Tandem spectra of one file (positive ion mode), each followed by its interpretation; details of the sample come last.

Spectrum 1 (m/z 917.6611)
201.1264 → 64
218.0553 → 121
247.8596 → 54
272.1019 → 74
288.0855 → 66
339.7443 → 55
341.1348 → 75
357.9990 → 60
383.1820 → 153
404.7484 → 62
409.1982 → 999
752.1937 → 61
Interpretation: Unassigned. Elutes at 589 s.

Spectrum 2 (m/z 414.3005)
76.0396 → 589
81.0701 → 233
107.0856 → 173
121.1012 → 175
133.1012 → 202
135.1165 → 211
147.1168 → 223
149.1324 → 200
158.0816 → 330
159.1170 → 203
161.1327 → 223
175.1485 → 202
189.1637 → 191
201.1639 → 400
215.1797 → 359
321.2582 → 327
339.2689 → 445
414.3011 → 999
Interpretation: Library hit: Glycoursodeoxycholic acid; C26H43NO5; [M+H-2H2O]+; CC(CCC(=O)NCC(=O)O)C1CCC2C3C(O)CC4CC(O)CCC4(C)C3CCC12C. Regioisomers cannot be ruled out by MS2. Elutes at 443 s.
Annotated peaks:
76.0396 C2H6NO2+
81.0701 C6H9+
107.0856 C8H11+
121.1012 C9H13+
133.1012 C10H13+
135.1165 C10H15+
147.1168 C11H15+
149.1324 C11H17+
158.0816 C7H12NO3+ (piece *C(C)CCC(=O)NCC(=O)O)
159.1170 C12H15+
161.1327 C12H17+
175.1485 C13H19+
189.1637 C14H21+
201.1639 C15H21+
215.1797 C16H23+
321.2582 C24H33+ (C2H7NO3 lost)
339.2689 C24H35O+ (C2H5NO2 lost)
414.3011 precursor

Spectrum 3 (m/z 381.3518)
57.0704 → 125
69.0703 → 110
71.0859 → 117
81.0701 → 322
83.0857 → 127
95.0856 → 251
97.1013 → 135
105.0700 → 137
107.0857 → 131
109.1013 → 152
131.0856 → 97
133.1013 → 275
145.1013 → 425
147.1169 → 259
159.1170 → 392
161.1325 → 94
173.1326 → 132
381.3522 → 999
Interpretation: Ion formula C28H45+; adduct and structure open. Likely class: Steroids and steroid derivatives. Elutes at 429 s.
Annotated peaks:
57.0704 C4H9+
69.0703 C5H9+
71.0859 C5H11+
81.0701 C6H9+
83.0857 C6H11+
95.0856 C7H11+
97.1013 C7H13+
105.0700 C8H9+
107.0857 C8H11+
109.1013 C8H13+
131.0856 C10H11+
133.1013 C10H13+
145.1013 C11H13+
147.1169 C11H15+
159.1170 C12H15+
161.1325 C12H17+
173.1326 C13H17+
381.3522 precursor

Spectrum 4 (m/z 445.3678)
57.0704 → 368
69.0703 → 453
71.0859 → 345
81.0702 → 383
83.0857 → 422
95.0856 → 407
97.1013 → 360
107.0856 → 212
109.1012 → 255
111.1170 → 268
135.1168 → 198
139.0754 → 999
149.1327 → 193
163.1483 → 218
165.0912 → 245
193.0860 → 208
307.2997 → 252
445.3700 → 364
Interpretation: Ion formula C29H49O3+; adduct and structure open. Elutes at 450 s.
Annotated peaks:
57.0704 C4H9+
69.0703 C5H9+
71.0859 C5H11+
81.0702 C6H9+
83.0857 C6H11+
95.0856 C7H11+
97.1013 C7H13+
107.0856 C8H11+
109.1012 C8H13+
111.1170 C8H15+
135.1168 C10H15+
139.0754 C8H11O2+
149.1327 C11H17+
163.1483 C12H19+
165.0912 C10H13O2+
193.0860 C11H13O3+
307.2997 C21H39O+
445.3700 precursor

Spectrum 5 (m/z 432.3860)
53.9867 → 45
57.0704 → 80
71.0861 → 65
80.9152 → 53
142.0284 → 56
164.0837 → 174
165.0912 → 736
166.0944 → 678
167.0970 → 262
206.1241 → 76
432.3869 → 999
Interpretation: Not annotated. Elutes at 480 s.

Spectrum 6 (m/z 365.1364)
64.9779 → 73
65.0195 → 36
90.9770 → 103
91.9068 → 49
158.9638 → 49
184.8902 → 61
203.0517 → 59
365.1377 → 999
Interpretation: No annotation. Elutes at 613 s.

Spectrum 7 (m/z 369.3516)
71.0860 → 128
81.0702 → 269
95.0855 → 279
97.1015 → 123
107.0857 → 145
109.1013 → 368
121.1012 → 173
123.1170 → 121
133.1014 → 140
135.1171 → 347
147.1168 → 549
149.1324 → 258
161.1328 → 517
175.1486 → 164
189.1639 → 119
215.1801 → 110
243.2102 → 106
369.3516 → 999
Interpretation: Ion formula C27H45+; adduct and structure open. Likely class: Steroids and steroid derivatives. Elutes at 491 s.
Annotated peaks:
71.0860 C5H11+
81.0702 C6H9+
95.0855 C7H11+
97.1015 C7H13+
107.0857 C8H11+
109.1013 C8H13+
121.1012 C9H13+
123.1170 C9H15+
133.1014 C10H13+
135.1171 C10H15+
147.1168 C11H15+
149.1324 C11H17+
161.1328 C12H17+
175.1486 C13H19+
189.1639 C14H21+
215.1801 C16H23+
243.2102 C18H27+
369.3516 precursor

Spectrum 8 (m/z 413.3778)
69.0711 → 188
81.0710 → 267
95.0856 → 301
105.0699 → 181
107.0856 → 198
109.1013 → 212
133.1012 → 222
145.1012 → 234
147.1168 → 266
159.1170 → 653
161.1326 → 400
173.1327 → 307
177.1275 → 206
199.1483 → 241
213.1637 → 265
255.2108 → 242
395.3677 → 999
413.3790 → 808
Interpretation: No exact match. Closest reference: 7alpha-Hydroxycholesterol, CC(C)CCCC(C)C1CCC2C3C(O)C=C4CC(O)CCC4(C)C3CCC12C ([M+H-H2O]+ 385.3465), shifted by +28.0313 (+C2H4). That gives C29H49O+. Elutes at 440 s.
Annotated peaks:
95.0856 C7H11+
105.0699 C8H9+
107.0856 C8H11+
109.1013 C8H13+
133.1012 C10H13+
145.1012 C11H13+
147.1168 C11H15+
159.1170 C12H15+
161.1326 C12H17+
173.1327 C13H17+
177.1275 C12H17O+
199.1483 C15H19+
213.1637 C16H21+
255.2108 C19H27+
395.3677 C29H47+ (H2O lost)
413.3790 precursor

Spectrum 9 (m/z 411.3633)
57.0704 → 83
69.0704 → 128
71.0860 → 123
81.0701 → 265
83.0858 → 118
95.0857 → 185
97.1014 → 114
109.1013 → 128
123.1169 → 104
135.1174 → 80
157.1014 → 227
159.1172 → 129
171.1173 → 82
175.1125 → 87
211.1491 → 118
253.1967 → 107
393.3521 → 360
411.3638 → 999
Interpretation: Ion formula C29H47O+; adduct and structure open. Likely class: Steroids and steroid derivatives. Elutes at 445 s.
Annotated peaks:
57.0704 C4H9+
69.0704 C5H9+
71.0860 C5H11+
81.0701 C6H9+
83.0858 C6H11+
95.0857 C7H11+
97.1014 C7H13+
109.1013 C8H13+
123.1169 C9H15+
135.1174 C10H15+
157.1014 C12H13+
159.1172 C12H15+
171.1173 C13H15+
175.1125 C12H15O+
211.1491 C16H19+
393.3521 C29H45+ (H2O lost)
411.3638 precursor

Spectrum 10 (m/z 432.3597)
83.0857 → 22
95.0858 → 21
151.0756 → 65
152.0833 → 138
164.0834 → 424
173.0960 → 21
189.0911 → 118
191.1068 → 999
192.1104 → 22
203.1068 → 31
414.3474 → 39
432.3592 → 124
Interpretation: Unknown. Elutes at 439 s.

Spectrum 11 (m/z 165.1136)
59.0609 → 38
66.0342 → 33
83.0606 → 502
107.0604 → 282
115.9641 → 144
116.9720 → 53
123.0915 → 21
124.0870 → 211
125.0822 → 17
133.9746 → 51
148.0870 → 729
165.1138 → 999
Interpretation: Ion formula C8H13N4+; adduct and structure open. Elutes at 614 s.
Annotated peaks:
59.0609 C2H7N2+
66.0342 C4H4N+ (C4H9N3 lost)
83.0606 C4H7N2+ (C4H6N2 lost)
107.0604 C6H7N2+ (C2H6N2 lost)
124.0870 C6H10N3+ (C2H3N lost)
148.0870 C8H10N3+ (NH3 lost)
165.1138 precursor

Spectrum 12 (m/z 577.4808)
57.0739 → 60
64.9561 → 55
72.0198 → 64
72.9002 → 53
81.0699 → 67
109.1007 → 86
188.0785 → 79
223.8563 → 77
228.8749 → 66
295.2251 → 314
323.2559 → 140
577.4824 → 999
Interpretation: No annotation. Elutes at 463 s.

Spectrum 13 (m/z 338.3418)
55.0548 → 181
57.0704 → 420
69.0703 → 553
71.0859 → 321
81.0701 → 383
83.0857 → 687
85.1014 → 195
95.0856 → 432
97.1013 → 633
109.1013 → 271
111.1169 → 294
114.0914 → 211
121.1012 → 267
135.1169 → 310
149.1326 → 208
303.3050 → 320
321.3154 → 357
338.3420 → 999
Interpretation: Ion formula C22H44NO+; adduct and structure open. Likely class: Fatty Acyls. Elutes at 439 s.
Annotated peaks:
55.0548 C4H7+
57.0704 C4H9+
69.0703 C5H9+
71.0859 C5H11+
81.0701 C6H9+
83.0857 C6H11+
85.1014 C6H13+
95.0856 C7H11+
97.1013 C7H13+
109.1013 C8H13+
111.1169 C8H15+
114.0914 C6H12NO+
121.1012 C9H13+
135.1169 C10H15+
149.1326 C11H17+
303.3050 C22H39+ (H2O + NH3 lost)
321.3154 C22H41O+ (NH3 lost)
338.3420 precursor

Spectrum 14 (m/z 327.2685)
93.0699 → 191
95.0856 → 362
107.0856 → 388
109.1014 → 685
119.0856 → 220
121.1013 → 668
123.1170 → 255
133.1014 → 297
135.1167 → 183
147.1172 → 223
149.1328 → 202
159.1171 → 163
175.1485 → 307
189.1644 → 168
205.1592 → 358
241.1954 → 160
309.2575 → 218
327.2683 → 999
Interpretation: Ion formula C23H35O+; adduct and structure open. Elutes at 438 s.
Annotated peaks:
93.0699 C7H9+
95.0856 C7H11+
107.0856 C8H11+
109.1014 C8H13+
119.0856 C9H11+
121.1013 C9H13+
123.1170 C9H15+
133.1014 C10H13+
135.1167 C10H15+
147.1172 C11H15+
149.1328 C11H17+
159.1171 C12H15+
175.1485 C13H19+
189.1644 C14H21+
205.1592 C14H21O+
241.1954 C18H25+ (C5H10O lost)
309.2575 C23H33+ (H2O lost)
327.2683 precursor

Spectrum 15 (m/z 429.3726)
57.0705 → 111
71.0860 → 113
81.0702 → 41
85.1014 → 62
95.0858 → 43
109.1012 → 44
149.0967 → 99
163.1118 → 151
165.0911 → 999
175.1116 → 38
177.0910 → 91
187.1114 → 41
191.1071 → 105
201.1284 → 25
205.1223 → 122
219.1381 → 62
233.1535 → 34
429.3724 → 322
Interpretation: Ion formula C29H49O2+; adduct and structure open. Likely class: Prenol lipids. Elutes at 468 s.
Possible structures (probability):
Cc1c(C)c2c(c(C)c1O)C=CC(C)(CCCC(C)CCCC(C)CCCC(C)C)O2 as [M+H]+ 12%
Tocopherylquinone, CC1=C(C)C(=O)C(CCC(C)(O)CCCC(C)CCCC(C)CCCC(C)C)=C(C)C1=O as [M+H-H2O]+ 9%
Cc1c(C)c2c(c(C)c1O)CCC(C)(CCCC(C)CCCC(C)CCCC(C)(C)O)O2 as [M+H-H2O]+ 4%
13-hydroxy-alpha-tocopherol, Cc1c(C)c2c(c(C)c1O)CCC(C)(CCCC(C)CCCC(C)CCCC(C)CO)O2 as [M+H-H2O]+ 3%
other 72%
Annotated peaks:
57.0705 C4H9+
71.0860 C5H11+
81.0702 C6H9+
85.1014 C6H13+
95.0858 C7H11+
109.1012 C8H13+
149.0967 C10H13O+
163.1118 C11H15O+
165.0911 C10H13O2+
177.0910 C11H13O2+
187.1114 C13H15O+
191.1071 C12H15O2+
205.1223 C13H17O2+
219.1381 C14H19O2+
429.3724 precursor

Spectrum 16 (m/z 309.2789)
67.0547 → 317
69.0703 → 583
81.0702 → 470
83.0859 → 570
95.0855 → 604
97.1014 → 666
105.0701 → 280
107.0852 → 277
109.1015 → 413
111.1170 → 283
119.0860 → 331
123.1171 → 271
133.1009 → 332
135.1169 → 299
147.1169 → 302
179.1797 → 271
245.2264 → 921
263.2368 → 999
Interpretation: Tentative: FA 18:2 ethyl ester (C20H36O2, [M+H]+). Double-bond position and branching are not determined. (fatty acid ester). Elutes at 438 s.
Annotated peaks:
81.0702 C6H9+
83.0859 C6H11+
95.0855 C7H11+
97.1014 C7H13+
105.0701 C8H9+
107.0852 C8H11+
109.1015 C8H13+
111.1170 C8H15+
119.0860 C9H11+
123.1171 C9H15+
133.1009 C10H13+
135.1169 C10H15+
147.1169 C11H15+
179.1797 C13H23+
245.2264 C18H29+ (C2H8O2 lost)
263.2368 C18H31O+ (C2H6O lost)

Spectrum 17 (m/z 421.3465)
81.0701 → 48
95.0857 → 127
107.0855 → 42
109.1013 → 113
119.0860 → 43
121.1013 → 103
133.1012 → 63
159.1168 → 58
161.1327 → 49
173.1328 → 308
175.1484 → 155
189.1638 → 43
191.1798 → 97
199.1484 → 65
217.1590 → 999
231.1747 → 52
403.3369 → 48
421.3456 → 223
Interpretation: Ion formula C30H45O+; adduct and structure open. Elutes at 449 s.
Annotated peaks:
81.0701 C6H9+
95.0857 C7H11+
107.0855 C8H11+
109.1013 C8H13+
119.0860 C9H11+
121.1013 C9H13+
133.1012 C10H13+
159.1168 C12H15+
161.1327 C12H17+
173.1328 C13H17+
175.1484 C13H19+
189.1638 C14H21+
191.1798 C14H23+
199.1484 C15H19+
217.1590 C15H21O+
231.1747 C16H23O+
403.3369 C30H43+ (H2O lost)
421.3456 precursor

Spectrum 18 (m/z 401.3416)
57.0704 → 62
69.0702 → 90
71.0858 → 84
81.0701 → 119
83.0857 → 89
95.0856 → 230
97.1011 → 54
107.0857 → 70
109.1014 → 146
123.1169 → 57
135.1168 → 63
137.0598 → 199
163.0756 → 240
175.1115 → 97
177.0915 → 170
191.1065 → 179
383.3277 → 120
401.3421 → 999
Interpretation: Ion formula C27H45O2+; adduct and structure open. Elutes at 429 s.
Annotated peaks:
57.0704 C4H9+
69.0702 C5H9+
71.0858 C5H11+
81.0701 C6H9+
83.0857 C6H11+
95.0856 C7H11+
97.1011 C7H13+
107.0857 C8H11+
109.1014 C8H13+
123.1169 C9H15+
135.1168 C10H15+
137.0598 C8H9O2+
163.0756 C10H11O2+
175.1115 C12H15O+
177.0915 C11H13O2+
191.1065 C12H15O2+
401.3421 precursor

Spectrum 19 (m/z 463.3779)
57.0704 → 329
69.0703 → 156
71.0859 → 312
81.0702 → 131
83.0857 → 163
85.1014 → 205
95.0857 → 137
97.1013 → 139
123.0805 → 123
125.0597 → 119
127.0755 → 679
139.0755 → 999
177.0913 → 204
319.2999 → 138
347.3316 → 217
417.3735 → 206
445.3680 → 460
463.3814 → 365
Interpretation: Ion formula C29H51O4+; adduct and structure open. Elutes at 440 s.
Annotated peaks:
57.0704 C4H9+
69.0703 C5H9+
71.0859 C5H11+
81.0702 C6H9+
83.0857 C6H11+
85.1014 C6H13+
95.0857 C7H11+
97.1013 C7H13+
123.0805 C8H11O+
125.0597 C7H9O2+
127.0755 C7H11O2+
139.0755 C8H11O2+
177.0913 C11H13O2+
319.2999 C22H39O+
347.3316 C24H43O+
417.3735 C28H49O2+ (CH2O2 lost)
445.3680 C29H49O3+ (H2O lost)
463.3814 precursor

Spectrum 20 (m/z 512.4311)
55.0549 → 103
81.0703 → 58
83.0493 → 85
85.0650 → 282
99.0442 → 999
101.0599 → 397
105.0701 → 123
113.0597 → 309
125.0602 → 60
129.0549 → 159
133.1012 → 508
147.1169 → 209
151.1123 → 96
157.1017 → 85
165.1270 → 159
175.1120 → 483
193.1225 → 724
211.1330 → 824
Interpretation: Ion formula probably C30H58NO5+. Elutes at 452 s.
Annotated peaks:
55.0549 C4H7+
81.0703 C6H9+
83.0493 C5H7O+
85.0650 C5H9O+
99.0442 C5H7O2+
101.0599 C5H9O2+
105.0701 C8H9+
113.0597 C6H9O2+
125.0602 C7H9O2+
129.0549 C6H9O3+
133.1012 C10H13+
147.1169 C11H15+
151.1123 C10H15O+
157.1017 C12H13+
165.1270 C11H17O+
175.1120 C12H15O+
193.1225 C12H17O2+
211.1330 C12H19O3+

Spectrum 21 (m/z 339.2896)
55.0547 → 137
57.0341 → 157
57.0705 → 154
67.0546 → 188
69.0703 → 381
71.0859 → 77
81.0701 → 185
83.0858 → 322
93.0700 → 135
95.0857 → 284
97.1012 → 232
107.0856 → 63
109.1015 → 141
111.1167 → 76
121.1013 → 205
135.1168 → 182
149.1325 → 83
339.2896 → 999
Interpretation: Ion formula C21H39O3+; adduct and structure open. Likely class: Glycerolipids. Elutes at 460 s.
Annotated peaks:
55.0547 C4H7+
57.0341 C3H5O+
57.0705 C4H9+
67.0546 C5H7+
69.0703 C5H9+
71.0859 C5H11+
81.0701 C6H9+
83.0858 C6H11+
93.0700 C7H9+
95.0857 C7H11+
97.1012 C7H13+
107.0856 C8H11+
109.1015 C8H13+
111.1167 C8H15+
121.1013 C9H13+
135.1168 C10H15+
149.1325 C11H17+
339.2896 precursor

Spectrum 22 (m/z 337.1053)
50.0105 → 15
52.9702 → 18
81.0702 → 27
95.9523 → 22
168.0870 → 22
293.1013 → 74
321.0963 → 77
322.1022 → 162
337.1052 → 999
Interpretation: Unknown. Elutes at 554 s.

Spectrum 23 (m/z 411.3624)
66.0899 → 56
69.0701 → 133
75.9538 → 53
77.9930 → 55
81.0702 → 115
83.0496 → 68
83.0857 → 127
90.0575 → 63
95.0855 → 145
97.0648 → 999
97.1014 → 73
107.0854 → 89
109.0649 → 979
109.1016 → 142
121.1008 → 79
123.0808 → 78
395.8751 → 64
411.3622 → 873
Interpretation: C29H47O+; most likely C29H46O as [M+H]+. No structure assigned. Likely class: Steroids and steroid derivatives. Elutes at 476 s.
Possible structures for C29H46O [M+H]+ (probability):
Stigmasta-4,22-dien-3-one, CCC(C=CC(C)C1CCC2C3CCC4=CC(=O)CCC4(C)C3CCC12C)C(C)C 21%
C=C(CCC(C)C1CCC2C3CCC4=CC(=O)CCC4(C)C3CCC12C)C(C)CC 3%
other 76%
Annotated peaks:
69.0701 C5H9+
81.0702 C6H9+
83.0496 C5H7O+
83.0857 C6H11+
95.0855 C7H11+
97.0648 C6H9O+
97.1014 C7H13+
107.0854 C8H11+
109.0649 C7H9O+
109.1016 C8H13+
121.1008 C9H13+
123.0808 C8H11O+
411.3622 precursor

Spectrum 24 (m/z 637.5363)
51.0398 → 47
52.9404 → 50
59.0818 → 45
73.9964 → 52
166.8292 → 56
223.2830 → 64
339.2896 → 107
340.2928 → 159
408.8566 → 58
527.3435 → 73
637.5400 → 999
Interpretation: No confident match or formula. Elutes at 523 s.

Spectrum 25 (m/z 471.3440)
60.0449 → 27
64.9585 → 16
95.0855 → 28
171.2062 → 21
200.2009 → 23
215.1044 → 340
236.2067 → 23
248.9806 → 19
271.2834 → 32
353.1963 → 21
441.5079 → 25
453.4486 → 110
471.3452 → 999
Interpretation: No confident match or formula. Elutes at 449 s.

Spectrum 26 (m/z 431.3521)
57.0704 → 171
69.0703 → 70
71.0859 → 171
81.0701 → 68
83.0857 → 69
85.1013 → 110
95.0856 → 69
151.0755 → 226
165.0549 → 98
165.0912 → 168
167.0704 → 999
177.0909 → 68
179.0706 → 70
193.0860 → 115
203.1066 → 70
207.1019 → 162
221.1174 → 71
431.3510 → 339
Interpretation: Ion formula C28H47O3+; adduct and structure open. Likely class: Prenol lipids. Elutes at 466 s.
Annotated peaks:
57.0704 C4H9+
69.0703 C5H9+
71.0859 C5H11+
81.0701 C6H9+
83.0857 C6H11+
85.1013 C6H13+
95.0856 C7H11+
151.0755 C9H11O2+
165.0549 C9H9O3+
165.0912 C10H13O2+
167.0704 C9H11O3+
177.0909 C11H13O2+
179.0706 C10H11O3+
193.0860 C11H13O3+
203.1066 C13H15O2+
207.1019 C12H15O3+
221.1174 C13H17O3+
431.3510 precursor

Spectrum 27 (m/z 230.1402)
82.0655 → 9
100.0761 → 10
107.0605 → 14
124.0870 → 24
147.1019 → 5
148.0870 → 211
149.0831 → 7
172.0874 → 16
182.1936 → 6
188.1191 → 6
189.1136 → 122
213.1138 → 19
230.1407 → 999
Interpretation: Ion formula C12H16N5+; adduct and structure open. Likely class: Diazines. Elutes at 614 s.
Annotated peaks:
82.0655 C5H8N+
107.0605 C6H7N2+
124.0870 C6H10N3+
148.0870 C8H10N3+ (C4H6N2 lost)
172.0874 C10H10N3+ (C2H6N2 lost)
189.1136 C10H13N4+ (C2H3N lost)
213.1138 C12H13N4+ (NH3 lost)
230.1407 precursor

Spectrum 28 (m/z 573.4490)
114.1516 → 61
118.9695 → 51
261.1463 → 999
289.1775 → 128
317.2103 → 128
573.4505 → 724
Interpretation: No annotation. Elutes at 471 s.

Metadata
Organism or sample type: Homo sapiens
Instrument: Q Exactive
Study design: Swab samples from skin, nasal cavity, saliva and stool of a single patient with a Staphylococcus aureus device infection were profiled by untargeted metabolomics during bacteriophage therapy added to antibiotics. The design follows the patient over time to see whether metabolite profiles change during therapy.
Material: feces swab
Extract: ethanol-water (9:1)
Clinical group: Staphylococcus aureus device infection
Treatment: bacteriophage therapy with antibiotics
Method: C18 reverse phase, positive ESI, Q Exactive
Time: day 3
Data set: Bacteriophage
